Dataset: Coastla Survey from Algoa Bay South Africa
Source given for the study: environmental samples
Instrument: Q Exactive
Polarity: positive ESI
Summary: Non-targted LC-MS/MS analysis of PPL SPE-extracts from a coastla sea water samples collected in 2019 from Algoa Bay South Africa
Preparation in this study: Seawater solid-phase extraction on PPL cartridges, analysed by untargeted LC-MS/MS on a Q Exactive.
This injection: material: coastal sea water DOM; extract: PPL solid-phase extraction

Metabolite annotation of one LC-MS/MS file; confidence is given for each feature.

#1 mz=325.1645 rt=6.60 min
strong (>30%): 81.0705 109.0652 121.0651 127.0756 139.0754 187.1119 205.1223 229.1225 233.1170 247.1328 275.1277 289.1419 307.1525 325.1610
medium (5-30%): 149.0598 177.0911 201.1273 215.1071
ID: Ion C17H25O6+, likely [M+H]+ of C17H24O6; structure open.
Assigned peaks: 81.0705 C6H9+; 109.0652 C7H9O+; 121.0651 C8H9O+; 127.0756 C7H11O2+; 139.0754 C8H11O2+; 149.0598 C9H9O2+; 177.0911 C11H13O2+; 187.1119 C13H15O+; 201.1273 C14H17O+; 205.1223 C13H17O2+; 215.1071 C14H15O2+; 229.1225 C15H17O2+; 233.1170 C14H17O3+; 247.1328 C15H19O3+; 275.1277 C16H19O4+; 325.1610 C17H25O6+ precursor

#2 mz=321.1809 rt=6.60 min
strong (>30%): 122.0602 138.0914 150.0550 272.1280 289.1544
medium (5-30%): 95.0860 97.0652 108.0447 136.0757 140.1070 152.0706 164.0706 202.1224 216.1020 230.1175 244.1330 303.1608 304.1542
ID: Ion C17H25N2O4+, likely [M+H]+ of C17H24N2O4; structure open.
Assigned peaks: 95.0860 C7H11+; 97.0652 C6H9O+; 108.0447 C6H6NO+; 122.0602 C7H8NO+; 136.0757 C8H10NO+; 138.0914 C8H12NO+; 140.1070 C8H14NO+; 150.0550 C8H8NO2+; 152.0706 C8H10NO2+; 164.0706 C9H10NO2+; 202.1224 C13H16NO+; 216.1020 C13H14NO2+; 230.1175 C14H16NO2+; 244.1330 C15H18NO2+; 272.1280 C16H18NO3+; 289.1544 C16H21N2O3+; 304.1542 C17H22NO4+

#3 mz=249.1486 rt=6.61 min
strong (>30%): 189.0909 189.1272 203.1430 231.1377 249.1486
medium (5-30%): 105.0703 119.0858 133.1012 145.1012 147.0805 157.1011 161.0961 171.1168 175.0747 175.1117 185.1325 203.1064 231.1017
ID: Ion formula C15H21O3+; adduct and structure open. Class: Prenol lipids.
Assigned peaks: 105.0703 C8H9+; 119.0858 C9H11+; 145.1012 C11H13+; 147.0805 C10H11O+; 157.1011 C12H13+; 161.0961 C11H13O+; 171.1168 C13H15+; 175.0747 C11H11O2+; 175.1117 C12H15O+; 185.1325 C14H17+; 189.0909 C12H13O2+; 189.1272 C13H17O+; 203.1064 C13H15O2+; 203.1430 C14H19O+; 231.1377 C15H19O2+; 249.1486 C15H21O3+ precursor

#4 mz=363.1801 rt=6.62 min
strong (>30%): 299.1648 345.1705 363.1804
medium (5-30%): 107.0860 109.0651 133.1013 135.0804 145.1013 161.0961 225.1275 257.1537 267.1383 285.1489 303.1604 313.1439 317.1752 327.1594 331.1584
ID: Ion C20H27O6+, likely [M+H]+ of C20H26O6; structure open.
Assigned peaks: 107.0860 C8H11+; 109.0651 C7H9O+; 135.0804 C9H11O+; 145.1013 C11H13+; 161.0961 C11H13O+; 225.1275 C16H17O+; 257.1537 C17H21O2+; 267.1383 C18H19O2+; 285.1489 C18H21O3+; 299.1648 C19H23O3+; 313.1439 C19H21O4+; 317.1752 C19H25O4+; 327.1594 C20H23O4+; 345.1705 C20H25O5+; 363.1804 C20H27O6+ precursor

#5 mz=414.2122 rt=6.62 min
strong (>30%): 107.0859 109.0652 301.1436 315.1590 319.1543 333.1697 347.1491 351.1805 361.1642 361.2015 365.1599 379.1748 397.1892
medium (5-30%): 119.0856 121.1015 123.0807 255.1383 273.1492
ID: Ion C20H32NO8+, likely [M+NH4]+ of C20H28O8; structure open.
Assigned peaks: 107.0859 C8H11+; 109.0652 C7H9O+; 119.0856 C9H11+; 123.0807 C8H11O+; 255.1383 C17H19O2+; 273.1492 C17H21O3+; 301.1436 C18H21O4+; 315.1590 C19H23O4+; 319.1543 C18H23O5+; 333.1697 C19H25O5+; 347.1491 C19H23O6+; 351.1805 C19H27O6+; 361.1642 C20H25O6+; 365.1599 C19H25O7+; 379.1748 C20H27O7+

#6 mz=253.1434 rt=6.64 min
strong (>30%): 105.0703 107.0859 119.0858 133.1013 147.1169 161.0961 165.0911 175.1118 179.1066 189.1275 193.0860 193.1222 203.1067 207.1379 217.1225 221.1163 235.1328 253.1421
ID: Ion C14H21O4+, likely [M+H]+ of C14H20O4; structure open.
Assigned peaks: 105.0703 C8H9+; 107.0859 C8H11+; 119.0858 C9H11+; 147.1169 C11H15+; 161.0961 C11H13O+; 165.0911 C10H13O2+; 175.1118 C12H15O+; 179.1066 C11H15O2+; 189.1275 C13H17O+; 193.0860 C11H13O3+; 193.1222 C12H17O2+; 203.1067 C13H15O2+; 207.1379 C13H19O2+; 217.1225 C14H17O2+; 221.1163 C13H17O3+; 235.1328 C14H19O3+; 253.1421 C14H21O4+ precursor

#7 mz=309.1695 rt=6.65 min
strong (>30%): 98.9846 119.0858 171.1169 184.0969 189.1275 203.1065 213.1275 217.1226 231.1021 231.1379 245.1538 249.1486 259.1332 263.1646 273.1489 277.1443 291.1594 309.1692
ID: Ion formula C17H25O5+; adduct and structure open.
Assigned peaks: 119.0858 C9H11+; 171.1169 C13H15+; 189.1275 C13H17O+; 203.1065 C13H15O2+; 213.1275 C15H17O+; 217.1226 C14H17O2+; 231.1021 C14H15O3+; 231.1379 C15H19O2+; 245.1538 C16H21O2+; 249.1486 C15H21O3+; 259.1332 C16H19O3+; 263.1646 C16H23O3+; 273.1489 C17H21O3+; 277.1443 C16H21O4+; 291.1594 C17H23O4+; 309.1692 C17H25O5+ precursor

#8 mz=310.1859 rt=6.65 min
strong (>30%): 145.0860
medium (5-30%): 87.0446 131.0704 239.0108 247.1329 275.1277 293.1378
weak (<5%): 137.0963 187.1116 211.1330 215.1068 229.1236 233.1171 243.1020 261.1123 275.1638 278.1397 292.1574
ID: Ion C13H28NO7+, likely [M+NH4]+ of C13H24O7; structure open.
Assigned peaks: 87.0446 C4H7O2+; 131.0704 C6H11O3+; 137.0963 C9H13O+; 145.0860 C7H13O3+

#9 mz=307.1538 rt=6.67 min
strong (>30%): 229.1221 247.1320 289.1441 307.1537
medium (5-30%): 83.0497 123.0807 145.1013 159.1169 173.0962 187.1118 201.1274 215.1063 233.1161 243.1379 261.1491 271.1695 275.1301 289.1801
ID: Ion formula C17H23O5+; adduct and structure open.
Chance of each structure for C17H22O5 [M+H]+: 12% Tenulin, CC1CC2OC(=O)C3(C)C2C(OC3(C)O)C2(C)C(=O)C=CC12; 88% something else
Assigned peaks: 83.0497 C5H7O+; 123.0807 C8H11O+; 145.1013 C11H13+; 159.1169 C12H15+; 173.0962 C12H13O+; 187.1118 C13H15O+; 201.1274 C14H17O+; 215.1063 C14H15O2+; 229.1221 C15H17O2+; 243.1379 C16H19O2+; 247.1320 C15H19O3+; 261.1491 C16H21O3+; 289.1441 C17H21O4+; 307.1537 C17H23O5+ precursor

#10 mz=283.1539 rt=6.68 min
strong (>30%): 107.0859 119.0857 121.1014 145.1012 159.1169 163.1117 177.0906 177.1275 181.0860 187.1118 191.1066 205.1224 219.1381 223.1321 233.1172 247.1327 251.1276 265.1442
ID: Ion C15H23O5+, likely [M+H]+ of C15H22O5; structure open.
Assigned peaks: 107.0859 C8H11+; 119.0857 C9H11+; 145.1012 C11H13+; 159.1169 C12H15+; 163.1117 C11H15O+; 177.0906 C11H13O2+; 177.1275 C12H17O+; 181.0860 C10H13O3+; 187.1118 C13H15O+; 191.1066 C12H15O2+; 205.1224 C13H17O2+; 219.1381 C14H19O2+; 223.1321 C13H19O3+; 233.1172 C14H17O3+; 247.1327 C15H19O3+; 251.1276 C14H19O4+; 265.1442 C15H21O4+

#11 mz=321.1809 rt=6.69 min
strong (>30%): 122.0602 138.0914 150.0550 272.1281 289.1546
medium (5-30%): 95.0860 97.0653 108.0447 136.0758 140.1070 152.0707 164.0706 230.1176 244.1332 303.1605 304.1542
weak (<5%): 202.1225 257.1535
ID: Ion C17H25N2O4+, likely [M+H]+ of C17H24N2O4; structure open.
Assigned peaks: 95.0860 C7H11+; 97.0653 C6H9O+; 108.0447 C6H6NO+; 122.0602 C7H8NO+; 136.0758 C8H10NO+; 138.0914 C8H12NO+; 140.1070 C8H14NO+; 150.0550 C8H8NO2+; 152.0707 C8H10NO2+; 164.0706 C9H10NO2+; 202.1225 C13H16NO+; 230.1176 C14H16NO2+; 244.1332 C15H18NO2+; 272.1281 C16H18NO3+; 289.1546 C16H21N2O3+; 304.1542 C17H22NO4+

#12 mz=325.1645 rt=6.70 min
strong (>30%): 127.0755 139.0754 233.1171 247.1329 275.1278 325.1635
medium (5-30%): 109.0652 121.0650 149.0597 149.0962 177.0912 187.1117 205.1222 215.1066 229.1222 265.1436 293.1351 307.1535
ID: Ion C17H25O6+, likely [M+H]+ of C17H24O6; structure open.
Assigned peaks: 109.0652 C7H9O+; 121.0650 C8H9O+; 127.0755 C7H11O2+; 139.0754 C8H11O2+; 149.0597 C9H9O2+; 149.0962 C10H13O+; 177.0912 C11H13O2+; 187.1117 C13H15O+; 205.1222 C13H17O2+; 215.1066 C14H15O2+; 229.1222 C15H17O2+; 233.1171 C14H17O3+; 247.1329 C15H19O3+; 265.1436 C15H21O4+; 275.1278 C16H19O4+; 307.1535 C17H23O5+; 325.1635 C17H25O6+ precursor

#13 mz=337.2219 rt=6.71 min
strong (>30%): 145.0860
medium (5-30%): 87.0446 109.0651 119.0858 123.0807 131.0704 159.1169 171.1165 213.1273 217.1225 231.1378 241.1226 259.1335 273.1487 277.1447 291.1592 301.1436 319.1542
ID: Ion formula C16H33O7+; adduct and structure open. Another ion of the same compound would help confirm this.
Assigned peaks: 87.0446 C4H7O2+; 109.0651 C7H9O+; 119.0858 C9H11+; 123.0807 C8H11O+; 131.0704 C6H11O3+; 145.0860 C7H13O3+; 159.1169 C12H15+; 171.1165 C13H15+

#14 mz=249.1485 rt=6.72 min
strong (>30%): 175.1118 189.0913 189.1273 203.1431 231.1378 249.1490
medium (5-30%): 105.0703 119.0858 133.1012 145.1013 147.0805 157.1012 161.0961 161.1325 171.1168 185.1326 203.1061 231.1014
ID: Ion formula C15H21O3+; adduct and structure open. Class: Prenol lipids.
Assigned peaks: 105.0703 C8H9+; 119.0858 C9H11+; 145.1013 C11H13+; 147.0805 C10H11O+; 157.1012 C12H13+; 161.0961 C11H13O+; 161.1325 C12H17+; 171.1168 C13H15+; 175.1118 C12H15O+; 185.1326 C14H17+; 189.0913 C12H13O2+; 189.1273 C13H17O+; 203.1061 C13H15O2+; 203.1431 C14H19O+; 231.1378 C15H19O2+; 249.1490 C15H21O3+ precursor

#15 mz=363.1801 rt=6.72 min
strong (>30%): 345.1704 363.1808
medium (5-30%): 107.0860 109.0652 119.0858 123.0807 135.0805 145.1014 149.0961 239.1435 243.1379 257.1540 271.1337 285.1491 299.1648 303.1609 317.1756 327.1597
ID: Ion formula C20H27O6+; adduct and structure open. Possibly formed in the source.
Assigned peaks: 107.0860 C8H11+; 109.0652 C7H9O+; 119.0858 C9H11+; 123.0807 C8H11O+; 135.0805 C9H11O+; 145.1014 C11H13+; 149.0961 C10H13O+; 239.1435 C17H19O+; 243.1379 C16H19O2+; 257.1540 C17H21O2+; 271.1337 C17H19O3+; 285.1491 C18H21O3+; 299.1648 C19H23O3+; 317.1756 C19H25O4+; 327.1597 C20H23O4+; 345.1704 C20H25O5+; 363.1808 C20H27O6+ precursor

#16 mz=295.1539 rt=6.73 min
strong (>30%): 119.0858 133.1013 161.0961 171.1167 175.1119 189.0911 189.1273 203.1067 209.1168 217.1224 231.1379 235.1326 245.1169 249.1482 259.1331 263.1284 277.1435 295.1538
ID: Ion C16H23O5+, likely [M+H]+ of C16H22O5; structure open.
Assigned peaks: 119.0858 C9H11+; 161.0961 C11H13O+; 171.1167 C13H15+; 175.1119 C12H15O+; 189.0911 C12H13O2+; 189.1273 C13H17O+; 203.1067 C13H15O2+; 209.1168 C12H17O3+; 217.1224 C14H17O2+; 231.1379 C15H19O2+; 235.1326 C14H19O3+; 245.1169 C15H17O3+; 249.1482 C15H21O3+; 259.1331 C16H19O3+; 263.1284 C15H19O4+; 277.1435 C16H21O4+; 295.1538 C16H23O5+ precursor

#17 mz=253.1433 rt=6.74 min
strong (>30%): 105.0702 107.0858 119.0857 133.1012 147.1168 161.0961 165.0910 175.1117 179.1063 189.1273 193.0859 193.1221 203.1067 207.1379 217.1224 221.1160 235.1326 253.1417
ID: No annotation.

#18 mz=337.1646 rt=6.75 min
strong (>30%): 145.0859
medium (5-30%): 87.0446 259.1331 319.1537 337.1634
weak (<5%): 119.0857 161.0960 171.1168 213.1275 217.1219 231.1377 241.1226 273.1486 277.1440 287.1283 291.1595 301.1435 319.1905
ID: Ion C18H25O6+, likely [M+H]+ of C18H24O6; structure open.
Assigned peaks: 87.0446 C4H7O2+; 145.0859 C7H13O3+; 161.0960 C11H13O+; 171.1168 C13H15+; 217.1219 C14H17O2+; 231.1377 C15H19O2+; 259.1331 C16H19O3+; 273.1486 C17H21O3+; 277.1440 C16H21O4+; 287.1283 C17H19O4+; 291.1595 C17H23O4+; 301.1435 C18H21O4+; 319.1537 C18H23O5+; 337.1634 C18H25O6+ precursor

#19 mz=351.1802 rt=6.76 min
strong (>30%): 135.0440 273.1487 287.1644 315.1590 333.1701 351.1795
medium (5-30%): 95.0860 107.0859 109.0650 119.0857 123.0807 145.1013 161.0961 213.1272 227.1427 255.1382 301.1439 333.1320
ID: Ion C19H27O6+, likely [M+H]+ of C19H26O6; structure open.
Assigned peaks: 95.0860 C7H11+; 107.0859 C8H11+; 109.0650 C7H9O+; 119.0857 C9H11+; 123.0807 C8H11O+; 135.0440 C8H7O2+; 145.1013 C11H13+; 161.0961 C11H13O+; 213.1272 C15H17O+; 227.1427 C16H19O+; 255.1382 C17H19O2+; 273.1487 C17H21O3+; 287.1644 C18H23O3+; 301.1439 C18H21O4+; 315.1590 C19H23O4+; 333.1701 C19H25O5+; 351.1795 C19H27O6+ precursor

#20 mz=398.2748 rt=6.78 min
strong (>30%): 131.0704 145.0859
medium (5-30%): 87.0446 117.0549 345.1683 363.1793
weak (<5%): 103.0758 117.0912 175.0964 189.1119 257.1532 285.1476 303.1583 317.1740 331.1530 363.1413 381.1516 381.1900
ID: Ion C18H40NO8+, likely [M+NH4]+ of C18H36O8; structure open.
Assigned peaks: 87.0446 C4H7O2+; 117.0549 C5H9O3+; 117.0912 C6H13O2+; 131.0704 C6H11O3+; 145.0859 C7H13O3+
